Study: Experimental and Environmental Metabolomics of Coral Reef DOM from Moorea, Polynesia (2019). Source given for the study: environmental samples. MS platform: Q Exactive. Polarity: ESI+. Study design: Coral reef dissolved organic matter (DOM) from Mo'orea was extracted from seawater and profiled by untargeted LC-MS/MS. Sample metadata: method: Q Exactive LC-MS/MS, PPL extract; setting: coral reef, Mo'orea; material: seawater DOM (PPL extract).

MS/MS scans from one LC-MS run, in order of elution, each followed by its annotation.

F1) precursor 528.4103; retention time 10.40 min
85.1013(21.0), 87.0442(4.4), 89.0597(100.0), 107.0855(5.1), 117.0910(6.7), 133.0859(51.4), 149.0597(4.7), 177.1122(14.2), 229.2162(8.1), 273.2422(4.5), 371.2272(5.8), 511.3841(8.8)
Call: C26H58NO9+; most likely C26H54O9 as [M+NH4]+. No structure assigned. Class: Organooxygen compounds.
Peak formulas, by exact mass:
511.3841: C26H55O9+
371.2272: C16H35O9+
273.2422: C16H33O3+
229.2162: C14H29O2+
177.1122: C8H17O4+
149.0597: C9H9O2+
133.0859: C6H13O3+
117.0910: C6H13O2+
107.0855: C8H11+
89.0597: C4H9O2+
87.0442: C4H7O2+
85.1013: C6H13+
Possible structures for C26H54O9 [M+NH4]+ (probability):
0.46 CCCCCCCCCCOCCOCCOCCOCCOCCOCCOCCOCCO
0.05 CC(C)CCCCCCCOCCOCCOCCOCCOCCOCCOCCOCCO
0.49 something else

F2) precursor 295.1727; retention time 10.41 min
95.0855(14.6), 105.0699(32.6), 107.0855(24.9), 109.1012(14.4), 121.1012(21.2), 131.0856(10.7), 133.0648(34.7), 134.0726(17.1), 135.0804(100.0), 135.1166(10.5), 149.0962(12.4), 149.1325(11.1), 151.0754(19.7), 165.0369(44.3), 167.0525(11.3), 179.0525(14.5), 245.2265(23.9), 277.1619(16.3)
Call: Composition C17H27O2S+; not identified further.
Peak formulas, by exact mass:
277.1619: C17H25OS+
179.0525: C10H11OS+
167.0525: C9H11OS+
165.0369: C9H9OS+
151.0754: C9H11O2+
149.1325: C11H17+
149.0962: C10H13O+
135.1166: C10H15+
135.0804: C9H11O+
134.0726: C9H10O+•
133.0648: C9H9O+
131.0856: C10H11+
121.1012: C9H13+
109.1012: C8H13+
107.0855: C8H11+
105.0699: C8H9+
95.0855: C7H11+

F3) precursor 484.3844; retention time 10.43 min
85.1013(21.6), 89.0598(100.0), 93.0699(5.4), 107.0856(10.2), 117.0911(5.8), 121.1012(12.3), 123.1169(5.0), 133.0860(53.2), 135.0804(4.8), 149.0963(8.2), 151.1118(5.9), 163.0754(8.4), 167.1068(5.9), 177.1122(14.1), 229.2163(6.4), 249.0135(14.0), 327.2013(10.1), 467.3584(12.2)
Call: C24H54NO8+; most likely C24H50O8 as [M+NH4]+. No structure assigned. Class: Organooxygen compounds.
Peak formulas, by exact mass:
467.3584: C24H51O8+
327.2013: C14H31O8+
229.2163: C14H29O2+
177.1122: C8H17O4+
167.1068: C10H15O2+
163.0754: C10H11O2+
151.1118: C10H15O+
149.0963: C10H13O+
135.0804: C9H11O+
133.0860: C6H13O3+
123.1169: C9H15+
121.1012: C9H13+
117.0911: C6H13O2+
107.0856: C8H11+
93.0699: C7H9+
89.0598: C4H9O2+
85.1013: C6H13+
Possible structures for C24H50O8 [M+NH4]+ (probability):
0.50 CCCCCCCCCCOCCOCCOCCOCCOCCOCCOCCO
0.50 something else

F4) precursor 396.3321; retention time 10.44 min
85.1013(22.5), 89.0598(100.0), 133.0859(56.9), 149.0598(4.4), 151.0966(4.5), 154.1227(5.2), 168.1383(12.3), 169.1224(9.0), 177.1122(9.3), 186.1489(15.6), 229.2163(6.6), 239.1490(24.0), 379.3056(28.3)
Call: C20H46NO6+; most likely C20H42O6 as [M+NH4]+. No structure assigned. Class: Organooxygen compounds.
Peak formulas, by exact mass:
379.3056: C20H43O6+
239.1490: C10H23O6+
186.1489: C10H20NO2+
177.1122: C8H17O4+
169.1224: C10H17O2+
168.1383: C10H18NO+
154.1227: C9H16NO+
151.0966: C6H15O4+
133.0859: C6H13O3+
89.0598: C4H9O2+
85.1013: C6H13+
Possible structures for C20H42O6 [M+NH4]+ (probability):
0.52 2-[2-[2-[2-(2-decoxyethoxy)ethoxy]ethoxy]ethoxy]ethanol, CCCCCCCCCCOCCOCCOCCOCCOCCO
0.06 CCCCC(C)CCCCOCCOCCOCCOCCOCCO
0.05 CCCCCCC(C)CCOCCOCCOCCOCCOCCO
0.04 CC(C)CCCCCCCOCCOCCOCCOCCOCCO
0.04 CCCCCC(C)CCCOCCOCCOCCOCCOCCO
0.29 something else

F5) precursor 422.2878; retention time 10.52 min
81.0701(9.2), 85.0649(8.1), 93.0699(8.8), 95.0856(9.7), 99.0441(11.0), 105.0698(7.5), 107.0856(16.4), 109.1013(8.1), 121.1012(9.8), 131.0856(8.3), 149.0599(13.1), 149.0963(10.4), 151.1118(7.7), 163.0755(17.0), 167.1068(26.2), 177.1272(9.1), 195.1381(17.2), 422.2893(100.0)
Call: Composition C22H41NNaO5+; not identified further. Another ion of the same compound would help confirm this.
Peak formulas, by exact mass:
422.2893: C22H41NNaO5+ (precursor)
195.1381: C12H19O2+
177.1272: C12H17O+
167.1068: C10H15O2+
163.0755: C10H11O2+
151.1118: C10H15O+
149.0963: C10H13O+
149.0599: C9H9O2+
131.0856: C10H11+
121.1012: C9H13+
109.1013: C8H13+
107.0856: C8H11+
105.0698: C8H9+
99.0441: C5H7O2+
95.0856: C7H11+
93.0699: C7H9+
85.0649: C5H9O+
81.0701: C6H9+

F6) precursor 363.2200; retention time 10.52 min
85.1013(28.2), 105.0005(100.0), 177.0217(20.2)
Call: C18H35O5S+; most likely C18H34O5S as [M+H]+. No structure assigned. Class: Carboxylic acids and derivatives.
Peak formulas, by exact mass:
177.0217: C6H9O4S+
105.0005: C3H5O2S+
85.1013: C6H13+
Possible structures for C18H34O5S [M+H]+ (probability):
0.12 CCCCCCCCCCCCOC(=O)CCS(=O)CCC(=O)O (in silico)
0.88 something else

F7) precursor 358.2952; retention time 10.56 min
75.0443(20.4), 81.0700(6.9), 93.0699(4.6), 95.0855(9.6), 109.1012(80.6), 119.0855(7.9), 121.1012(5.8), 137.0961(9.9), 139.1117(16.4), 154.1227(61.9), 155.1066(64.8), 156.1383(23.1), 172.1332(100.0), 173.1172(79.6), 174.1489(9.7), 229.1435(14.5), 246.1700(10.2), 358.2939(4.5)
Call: Composition C20H40NO4+; not identified further.
Peak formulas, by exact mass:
358.2939: C20H40NO4+ (precursor)
246.1700: C12H24NO4+
229.1435: C12H21O4+
174.1489: C9H20NO2+
173.1172: C9H17O3+
172.1332: C9H18NO2+
156.1383: C9H18NO+
155.1066: C9H15O2+
154.1227: C9H16NO+
139.1117: C9H15O+
137.0961: C9H13O+
121.1012: C9H13+
119.0855: C9H11+
109.1012: C8H13+
95.0855: C7H11+
93.0699: C7H9+
81.0700: C6H9+
75.0443: C3H7O2+

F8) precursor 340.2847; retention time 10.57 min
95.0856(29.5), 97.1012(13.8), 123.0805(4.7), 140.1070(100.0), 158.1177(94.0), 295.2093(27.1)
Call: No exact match. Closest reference: GABA-C12:0, CCCCCCCCCCCC(=O)NCCCC(=O)O ([M+H]+ 286.2377), shifted by +54.0470 (+C4H6). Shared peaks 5, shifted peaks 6. Formula C20H37NO3, [M+H]+. The formula is firmer than the structure.
Peak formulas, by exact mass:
158.1177: C8H16NO2+
140.1070: C8H14NO+
123.0805: C8H11O+
97.1012: C7H13+
95.0856: C7H11+

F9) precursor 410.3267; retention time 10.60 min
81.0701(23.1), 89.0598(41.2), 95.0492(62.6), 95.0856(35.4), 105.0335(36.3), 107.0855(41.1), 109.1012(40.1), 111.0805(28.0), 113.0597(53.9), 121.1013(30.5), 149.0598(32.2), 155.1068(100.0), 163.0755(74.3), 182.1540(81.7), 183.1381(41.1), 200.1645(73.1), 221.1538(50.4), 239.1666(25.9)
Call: Composition C24H44NO4+; not identified further.
Peak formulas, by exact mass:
221.1538: C14H21O2+
200.1645: C11H22NO2+
183.1381: C11H19O2+
182.1540: C11H20NO+
163.0755: C10H11O2+
155.1068: C9H15O2+
149.0598: C9H9O2+
121.1013: C9H13+
113.0597: C6H9O2+
111.0805: C7H11O+
109.1012: C8H13+
107.0855: C8H11+
105.0335: C7H5O+
95.0856: C7H11+
95.0492: C6H7O+
81.0701: C6H9+

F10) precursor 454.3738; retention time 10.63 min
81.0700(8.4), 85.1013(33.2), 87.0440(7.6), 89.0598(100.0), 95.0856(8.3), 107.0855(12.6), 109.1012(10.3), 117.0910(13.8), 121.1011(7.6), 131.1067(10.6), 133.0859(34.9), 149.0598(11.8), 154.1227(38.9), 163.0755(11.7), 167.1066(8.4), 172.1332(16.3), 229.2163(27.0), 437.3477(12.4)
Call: Composition C23H52NO7+; not identified further.
Peak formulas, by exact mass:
437.3477: C23H49O7+
229.2163: C14H29O2+
172.1332: C9H18NO2+
167.1066: C10H15O2+
163.0755: C10H11O2+
154.1227: C9H16NO+
149.0598: C9H9O2+
133.0859: C6H13O3+
131.1067: C7H15O2+
121.1011: C9H13+
117.0910: C6H13O2+
109.1012: C8H13+
107.0855: C8H11+
95.0856: C7H11+
89.0598: C4H9O2+
87.0440: C4H7O2+
85.1013: C6H13+
81.0700: C6H9+

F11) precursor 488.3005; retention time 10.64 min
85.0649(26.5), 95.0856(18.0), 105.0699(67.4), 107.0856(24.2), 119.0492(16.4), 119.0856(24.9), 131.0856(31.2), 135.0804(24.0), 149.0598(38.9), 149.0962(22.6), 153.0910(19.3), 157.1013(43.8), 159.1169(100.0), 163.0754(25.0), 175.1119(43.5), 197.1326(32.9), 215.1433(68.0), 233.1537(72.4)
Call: Composition C28H42NO6+; not identified further.
Peak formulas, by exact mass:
233.1537: C15H21O2+
215.1433: C15H19O+
197.1326: C15H17+
175.1119: C12H15O+
163.0754: C10H11O2+
159.1169: C12H15+
157.1013: C12H13+
153.0910: C9H13O2+
149.0962: C10H13O+
149.0598: C9H9O2+
135.0804: C9H11O+
131.0856: C10H11+
119.0856: C9H11+
119.0492: C8H7O+
107.0856: C8H11+
105.0699: C8H9+
95.0856: C7H11+
85.0649: C5H9O+

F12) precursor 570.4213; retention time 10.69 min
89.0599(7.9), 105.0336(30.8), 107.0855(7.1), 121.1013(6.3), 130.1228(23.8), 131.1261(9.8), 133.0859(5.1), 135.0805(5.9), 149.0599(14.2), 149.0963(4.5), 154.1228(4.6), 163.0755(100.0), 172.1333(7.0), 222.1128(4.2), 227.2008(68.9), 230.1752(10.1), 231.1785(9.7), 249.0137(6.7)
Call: Composition C28H60NO10+; not identified further.
Peak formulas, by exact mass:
230.1752: C12H24NO3+
227.2008: C14H27O2+
222.1128: C12H16NO3+
172.1333: C9H18NO2+
163.0755: C10H11O2+
154.1228: C9H16NO+
149.0963: C10H13O+
149.0599: C9H9O2+
135.0805: C9H11O+
133.0859: C6H13O3+
121.1013: C9H13+
107.0855: C8H11+
105.0336: C7H5O+
89.0599: C4H9O2+

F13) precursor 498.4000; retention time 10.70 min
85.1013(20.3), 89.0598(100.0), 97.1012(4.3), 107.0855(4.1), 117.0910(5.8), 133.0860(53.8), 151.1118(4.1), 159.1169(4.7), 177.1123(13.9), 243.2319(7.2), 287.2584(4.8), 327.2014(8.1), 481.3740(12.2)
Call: C25H56NO8+; most likely C25H52O8 as [M+NH4]+. No structure assigned. Class: Organooxygen compounds.
Peak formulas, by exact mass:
481.3740: C25H53O8+
327.2014: C14H31O8+
243.2319: C15H31O2+
177.1123: C8H17O4+
159.1169: C12H15+
151.1118: C10H15O+
133.0860: C6H13O3+
117.0910: C6H13O2+
107.0855: C8H11+
97.1012: C7H13+
89.0598: C4H9O2+
85.1013: C6H13+
Possible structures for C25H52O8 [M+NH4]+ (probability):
0.53 CCCCCCCCCCCOCCOCCOCCOCCOCCOCCOCCO
0.47 something else

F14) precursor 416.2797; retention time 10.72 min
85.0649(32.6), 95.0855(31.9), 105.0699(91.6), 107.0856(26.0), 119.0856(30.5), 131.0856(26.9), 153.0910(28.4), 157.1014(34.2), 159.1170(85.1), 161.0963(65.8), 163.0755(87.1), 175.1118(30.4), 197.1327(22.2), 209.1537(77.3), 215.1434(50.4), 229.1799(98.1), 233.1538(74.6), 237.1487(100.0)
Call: C25H38NO4+; most likely C25H34O4 as [M+NH4]+. No structure assigned.
Peak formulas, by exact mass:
237.1487: C14H21O3+
233.1538: C15H21O2+
229.1799: C13H25O3+
215.1434: C15H19O+
209.1537: C13H21O2+
197.1327: C15H17+
175.1118: C12H15O+
163.0755: C10H11O2+
161.0963: C11H13O+
159.1170: C12H15+
157.1014: C12H13+
153.0910: C9H13O2+
131.0856: C10H11+
119.0856: C9H11+
107.0856: C8H11+
105.0699: C8H9+
95.0855: C7H11+
85.0649: C5H9O+

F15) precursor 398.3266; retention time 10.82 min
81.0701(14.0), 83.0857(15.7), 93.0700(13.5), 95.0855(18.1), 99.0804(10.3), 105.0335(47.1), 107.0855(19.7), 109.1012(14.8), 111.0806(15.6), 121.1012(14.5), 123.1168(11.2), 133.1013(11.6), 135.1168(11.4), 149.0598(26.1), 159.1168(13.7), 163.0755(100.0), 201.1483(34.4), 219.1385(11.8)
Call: Ion formula probably C23H44NO4+.
Peak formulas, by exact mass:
201.1483: C11H21O3+
163.0755: C10H11O2+
159.1168: C12H15+
149.0598: C9H9O2+
135.1168: C10H15+
133.1013: C10H13+
123.1168: C9H15+
121.1012: C9H13+
111.0806: C7H11O+
109.1012: C8H13+
107.0855: C8H11+
105.0335: C7H5O+
99.0804: C6H11O+
95.0855: C7H11+
93.0700: C7H9+
83.0857: C6H11+
81.0701: C6H9+

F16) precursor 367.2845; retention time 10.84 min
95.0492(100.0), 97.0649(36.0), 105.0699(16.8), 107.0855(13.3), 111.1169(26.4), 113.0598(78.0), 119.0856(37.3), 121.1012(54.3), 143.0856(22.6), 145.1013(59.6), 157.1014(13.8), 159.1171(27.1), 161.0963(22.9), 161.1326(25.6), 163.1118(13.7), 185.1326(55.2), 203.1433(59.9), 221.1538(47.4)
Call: Composition C22H39O4+; not identified further.
Peak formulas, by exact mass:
221.1538: C14H21O2+
185.1326: C14H17+
163.1118: C11H15O+
161.1326: C12H17+
161.0963: C11H13O+
159.1171: C12H15+
157.1014: C12H13+
145.1013: C11H13+
143.0856: C11H11+
121.1012: C9H13+
119.0856: C9H11+
113.0598: C6H9O2+
111.1169: C8H15+
107.0855: C8H11+
105.0699: C8H9+
97.0649: C6H9O+
95.0492: C6H7O+

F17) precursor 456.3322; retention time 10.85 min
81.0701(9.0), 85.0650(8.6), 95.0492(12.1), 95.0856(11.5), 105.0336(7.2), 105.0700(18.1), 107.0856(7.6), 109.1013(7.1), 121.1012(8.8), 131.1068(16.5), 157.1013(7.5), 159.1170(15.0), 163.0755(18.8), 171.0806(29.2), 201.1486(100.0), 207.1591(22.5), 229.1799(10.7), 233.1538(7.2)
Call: Composition C25H46NO6+; not identified further.
Peak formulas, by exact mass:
233.1538: C15H21O2+
229.1799: C13H25O3+
207.1591: C10H23O4+
201.1486: C11H21O3+
171.0806: C12H11O+
163.0755: C10H11O2+
159.1170: C12H15+
157.1013: C12H13+
131.1068: C7H15O2+
121.1012: C9H13+
109.1013: C8H13+
107.0856: C8H11+
105.0700: C8H9+
105.0336: C7H5O+
95.0856: C7H11+
95.0492: C6H7O+
85.0650: C5H9O+
81.0701: C6H9+

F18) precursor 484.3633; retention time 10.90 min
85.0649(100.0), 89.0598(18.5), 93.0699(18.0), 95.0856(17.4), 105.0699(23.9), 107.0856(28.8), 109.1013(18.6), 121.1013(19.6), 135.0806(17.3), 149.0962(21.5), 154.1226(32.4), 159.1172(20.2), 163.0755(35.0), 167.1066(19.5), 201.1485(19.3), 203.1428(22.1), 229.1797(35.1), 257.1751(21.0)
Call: Ion formula probably C27H50NO6+.
Peak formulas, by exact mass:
257.1751: C14H25O4+
229.1797: C13H25O3+
203.1428: C14H19O+
201.1485: C11H21O3+
167.1066: C10H15O2+
163.0755: C10H11O2+
159.1172: C12H15+
154.1226: C9H16NO+
149.0962: C10H13O+
135.0806: C9H11O+
121.1013: C9H13+
109.1013: C8H13+
107.0856: C8H11+
105.0699: C8H9+
95.0856: C7H11+
93.0699: C7H9+
85.0649: C5H9O+

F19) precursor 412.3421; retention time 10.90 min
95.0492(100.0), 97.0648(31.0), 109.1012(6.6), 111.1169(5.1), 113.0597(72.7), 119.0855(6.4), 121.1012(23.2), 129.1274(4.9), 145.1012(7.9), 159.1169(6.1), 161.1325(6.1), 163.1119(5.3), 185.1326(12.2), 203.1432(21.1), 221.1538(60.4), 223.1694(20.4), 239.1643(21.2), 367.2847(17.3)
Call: Composition C24H46NO4+; not identified further.
Peak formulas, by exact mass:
367.2847: C22H39O4+
239.1643: C14H23O3+
223.1694: C14H23O2+
221.1538: C14H21O2+
203.1432: C14H19O+
185.1326: C14H17+
163.1119: C11H15O+
161.1325: C12H17+
159.1169: C12H15+
145.1012: C11H13+
129.1274: C8H17O+
121.1012: C9H13+
119.0855: C9H11+
113.0597: C6H9O2+
111.1169: C8H15+
109.1012: C8H13+
97.0648: C6H9O+
95.0492: C6H7O+

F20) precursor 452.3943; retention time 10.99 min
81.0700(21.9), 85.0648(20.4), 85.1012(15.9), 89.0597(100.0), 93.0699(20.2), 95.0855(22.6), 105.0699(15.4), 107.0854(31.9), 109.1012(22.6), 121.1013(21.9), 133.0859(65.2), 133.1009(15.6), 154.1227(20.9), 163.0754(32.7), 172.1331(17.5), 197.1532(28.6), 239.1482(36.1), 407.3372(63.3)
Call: Composition C24H54NO6+; not identified further. Class: Organooxygen compounds.
Peak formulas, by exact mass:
407.3372: C22H47O6+
239.1482: C10H23O6+
197.1532: C12H21O2+
172.1331: C9H18NO2+
154.1227: C9H16NO+
133.1009: C10H13+
121.1013: C9H13+
109.1012: C8H13+
107.0854: C8H11+
105.0699: C8H9+
95.0855: C7H11+
93.0699: C7H9+
85.1012: C6H13+
85.0648: C5H9O+
81.0700: C6H9+

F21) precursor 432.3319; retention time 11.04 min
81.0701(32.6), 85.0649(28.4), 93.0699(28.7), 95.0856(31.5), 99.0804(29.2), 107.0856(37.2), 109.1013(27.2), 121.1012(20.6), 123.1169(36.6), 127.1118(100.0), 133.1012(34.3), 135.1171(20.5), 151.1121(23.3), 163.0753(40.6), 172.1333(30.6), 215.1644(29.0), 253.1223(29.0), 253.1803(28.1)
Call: Composition C23H46NO6+; not identified further. Another ion of the same compound would help confirm this.
Peak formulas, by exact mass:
215.1644: C12H23O3+
172.1333: C9H18NO2+
163.0753: C10H11O2+
151.1121: C10H15O+
135.1171: C10H15+
133.1012: C10H13+
127.1118: C8H15O+
123.1169: C9H15+
121.1012: C9H13+
109.1013: C8H13+
107.0856: C8H11+
99.0804: C6H11O+
95.0856: C7H11+
93.0699: C7H9+
85.0649: C5H9O+
81.0701: C6H9+

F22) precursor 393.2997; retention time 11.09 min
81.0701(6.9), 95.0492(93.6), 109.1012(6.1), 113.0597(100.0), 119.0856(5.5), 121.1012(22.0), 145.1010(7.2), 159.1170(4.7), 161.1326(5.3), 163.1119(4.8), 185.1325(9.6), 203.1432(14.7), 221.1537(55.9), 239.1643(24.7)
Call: Composition C24H41O4+; not identified further.
Peak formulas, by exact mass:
239.1643: C14H23O3+
221.1537: C14H21O2+
203.1432: C14H19O+
185.1325: C14H17+
163.1119: C11H15O+
161.1326: C12H17+
159.1170: C12H15+
145.1010: C11H13+
121.1012: C9H13+
119.0856: C9H11+
113.0597: C6H9O2+
109.1012: C8H13+
95.0492: C6H7O+
81.0701: C6H9+

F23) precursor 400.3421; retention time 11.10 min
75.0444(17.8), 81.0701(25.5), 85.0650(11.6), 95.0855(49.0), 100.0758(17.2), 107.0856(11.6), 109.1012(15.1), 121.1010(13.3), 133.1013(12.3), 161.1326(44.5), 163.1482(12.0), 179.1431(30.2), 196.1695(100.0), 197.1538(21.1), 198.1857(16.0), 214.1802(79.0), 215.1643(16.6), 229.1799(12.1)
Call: Composition C23H46NO4+; not identified further.
Peak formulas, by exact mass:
229.1799: C13H25O3+
215.1643: C12H23O3+
214.1802: C12H24NO2+
198.1857: C12H24NO+
197.1538: C12H21O2+
196.1695: C12H22NO+
179.1431: C12H19O+
163.1482: C12H19+
161.1326: C12H17+
133.1013: C10H13+
121.1010: C9H13+
109.1012: C8H13+
107.0856: C8H11+
100.0758: C5H10NO+
95.0855: C7H11+
85.0650: C5H9O+
81.0701: C6H9+
75.0444: C3H7O2+

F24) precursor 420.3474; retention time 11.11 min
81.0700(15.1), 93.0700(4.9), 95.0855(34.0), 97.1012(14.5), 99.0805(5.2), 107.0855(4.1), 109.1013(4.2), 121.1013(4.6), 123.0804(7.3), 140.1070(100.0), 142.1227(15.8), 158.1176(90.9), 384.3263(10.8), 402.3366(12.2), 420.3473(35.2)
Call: Level 3: related to FA 18:2 amide of gamma-aminobutyric acid, with +C4H6 (+54.0470 Da). (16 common, 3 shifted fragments) That gives C26H45NO3 ([M+H]+). Treat the relationship as a lead only.
Peak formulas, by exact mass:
420.3473: C26H46NO3+ (precursor)
158.1176: C8H16NO2+
140.1070: C8H14NO+
121.1013: C9H13+
109.1013: C8H13+
107.0855: C8H11+
97.1012: C7H13+
95.0855: C7H11+
93.0700: C7H9+
81.0700: C6H9+

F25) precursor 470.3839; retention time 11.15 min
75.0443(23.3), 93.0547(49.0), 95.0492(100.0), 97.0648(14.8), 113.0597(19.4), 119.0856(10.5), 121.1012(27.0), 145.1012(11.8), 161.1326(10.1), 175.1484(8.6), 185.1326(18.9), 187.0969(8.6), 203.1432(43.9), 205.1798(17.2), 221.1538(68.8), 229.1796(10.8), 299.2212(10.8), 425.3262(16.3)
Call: Composition C27H52NO5+; not identified further.
Peak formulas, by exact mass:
425.3262: C25H45O5+
299.2212: C17H31O4+
229.1796: C13H25O3+
221.1538: C14H21O2+
205.1798: C11H25O3+
203.1432: C14H19O+
187.0969: C9H15O4+
185.1326: C14H17+
175.1484: C13H19+
161.1326: C12H17+
145.1012: C11H13+
121.1012: C9H13+
119.0856: C9H11+
113.0597: C6H9O2+
97.0648: C6H9O+
95.0492: C6H7O+
93.0547: C3H9O3+
75.0443: C3H7O2+

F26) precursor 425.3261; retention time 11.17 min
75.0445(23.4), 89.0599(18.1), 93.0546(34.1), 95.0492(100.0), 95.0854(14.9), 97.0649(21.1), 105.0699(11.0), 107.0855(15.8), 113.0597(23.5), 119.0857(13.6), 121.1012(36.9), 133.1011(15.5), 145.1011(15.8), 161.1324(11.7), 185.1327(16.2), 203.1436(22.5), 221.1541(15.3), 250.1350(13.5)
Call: Ion formula probably C25H45O5+. Co-elutes with F25, which gives this ion as a fragment: possibly formed in the source.
Peak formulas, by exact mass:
221.1541: C14H21O2+
203.1436: C14H19O+
185.1327: C14H17+
161.1324: C12H17+
145.1011: C11H13+
133.1011: C10H13+
121.1012: C9H13+
119.0857: C9H11+
113.0597: C6H9O2+
107.0855: C8H11+
105.0699: C8H9+
97.0649: C6H9O+
95.0854: C7H11+
95.0492: C6H7O+
93.0546: C3H9O3+
75.0445: C3H7O2+

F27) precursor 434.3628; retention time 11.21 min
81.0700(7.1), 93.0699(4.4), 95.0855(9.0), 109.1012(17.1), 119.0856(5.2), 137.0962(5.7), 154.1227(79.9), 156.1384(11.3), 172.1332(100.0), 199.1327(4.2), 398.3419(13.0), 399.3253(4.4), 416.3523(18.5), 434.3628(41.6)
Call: Level 3: related to FA 18:2 amide of gamma-aminobutyric acid, with +C5H8 (+68.0626 Da). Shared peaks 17, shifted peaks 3. That gives C27H47NO3 ([M+H]+). The link is tentative.
Peak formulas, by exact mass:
434.3628: C27H48NO3+ (precursor)
172.1332: C9H18NO2+
154.1227: C9H16NO+
119.0856: C9H11+
109.1012: C8H13+
95.0855: C7H11+
93.0699: C7H9+
81.0700: C6H9+

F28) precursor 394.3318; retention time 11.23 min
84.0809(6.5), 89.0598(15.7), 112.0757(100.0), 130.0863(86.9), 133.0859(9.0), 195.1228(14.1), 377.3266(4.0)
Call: C24H44NO3+; most likely C24H43NO3 as [M+H]+. No structure assigned.
Peak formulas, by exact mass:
130.0863: C6H12NO2+
112.0757: C6H10NO+
84.0809: C5H10N+

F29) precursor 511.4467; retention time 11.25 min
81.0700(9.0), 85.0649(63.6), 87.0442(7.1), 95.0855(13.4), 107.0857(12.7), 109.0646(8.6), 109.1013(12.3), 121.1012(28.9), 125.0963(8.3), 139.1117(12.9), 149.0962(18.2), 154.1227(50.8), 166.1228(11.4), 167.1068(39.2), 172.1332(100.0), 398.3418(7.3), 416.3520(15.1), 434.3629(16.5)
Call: Composition C30H59N2O4+; not identified further.
Peak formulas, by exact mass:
434.3629: C27H48NO3+
416.3520: C27H46NO2+
398.3418: C27H44NO+
172.1332: C9H18NO2+
167.1068: C10H15O2+
166.1228: C10H16NO+
154.1227: C9H16NO+
149.0962: C10H13O+
139.1117: C9H15O+
125.0963: C8H13O+
121.1012: C9H13+
109.1013: C8H13+
109.0646: C7H9O+
107.0857: C8H11+
95.0855: C7H11+
87.0442: C4H7O2+
85.0649: C5H9O+
81.0700: C6H9+
